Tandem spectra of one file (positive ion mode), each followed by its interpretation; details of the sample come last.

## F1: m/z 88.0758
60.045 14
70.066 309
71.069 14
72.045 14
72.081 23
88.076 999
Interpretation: Ion C4H10NO+, likely [M+H]+ of C4H9NO; structure open. (p = 0.98). Elutes at 6.2 min.
Structure candidates for C4H9NO [M+H]+, most likely first: 4-Aminobutanal, NCCCC=O, p=0.10; other, p=0.90
Fragment ions: 60.045: C2H6NO+ (loss of C2H4); 70.066: C4H8N+ (loss of H2O); 72.045: C3H6NO+ (loss of CH4); 88.076: C4H10NO+ (precursor)

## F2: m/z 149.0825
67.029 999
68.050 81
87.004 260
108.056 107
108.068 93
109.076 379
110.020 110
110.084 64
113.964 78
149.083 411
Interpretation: Ion formula C7H9N4+; adduct and structure open. (p = 0.99). Elutes at 6.2 min.
Structure candidates for C7H8N4 [M+H]+, most likely first: (2,6-dimethylpyrimidin-4-yl)cyanamide, Cc1cc(NC#N)nc(C)n1, p=0.07; 5,7-dimethyl-[1,2,4]triazolo[1,5-a]pyrimidine, Cc1cc(C)n2ncnc2n1, p=0.03; other, p=0.90
Fragment ions: 67.029: C3H3N2+ (loss of C4H6N2); 68.050: C4H6N+ (loss of C3H3N3); 108.056: C5H6N3+ (loss of C2H3N); 109.076: C6H9N2+ (loss of CN2); 149.083: C7H9N4+ (precursor)

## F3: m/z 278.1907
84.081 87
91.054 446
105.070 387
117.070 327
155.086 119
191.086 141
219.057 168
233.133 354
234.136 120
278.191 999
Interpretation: Formula C20H23N, ion [M+H]+. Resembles Amitriptyline (CN(C)CCC=C1c2ccccc2CCc2ccccc21) but not peak for peak; possibly an isomer. Elutes at 6.2 min.
Fragment ions: 84.081: C5H10N+; 91.054: C7H7+; 105.070: C8H9+; 117.070: C9H9+; 155.086: C12H11+; 191.086: C15H11+ (loss of C5H13N); 233.133: C18H17+ (loss of C2H7N); 278.191: C20H24N+ (precursor)

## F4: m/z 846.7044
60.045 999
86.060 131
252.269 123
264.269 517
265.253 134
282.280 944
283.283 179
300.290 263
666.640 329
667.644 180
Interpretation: Ion C48H96NO10+, likely [M+H]+ of C48H95NO10; structure open. (p = 0.96). Elutes at 6.2 min.
Fragment ions: 60.045: C2H6NO+; 86.060: C4H8NO+; 252.269: C17H34N+; 264.269: C18H34N+; 265.253: C18H33O+; 282.280: C18H36NO+; 300.290: C18H38NO2+; 666.640: C42H84NO4+

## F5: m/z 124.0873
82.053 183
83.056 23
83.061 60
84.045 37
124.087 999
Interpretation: Ion formula C6H10N3+; adduct and structure open. (p = 0.97). Elutes at 6.3 min.
Fragment ions: 83.061: C4H7N2+ (loss of C2H3N); 124.087: C6H10N3+ (precursor)

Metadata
Sample origin: Mus musculus
Acquired on: Q Exactive
Material: feces
Project: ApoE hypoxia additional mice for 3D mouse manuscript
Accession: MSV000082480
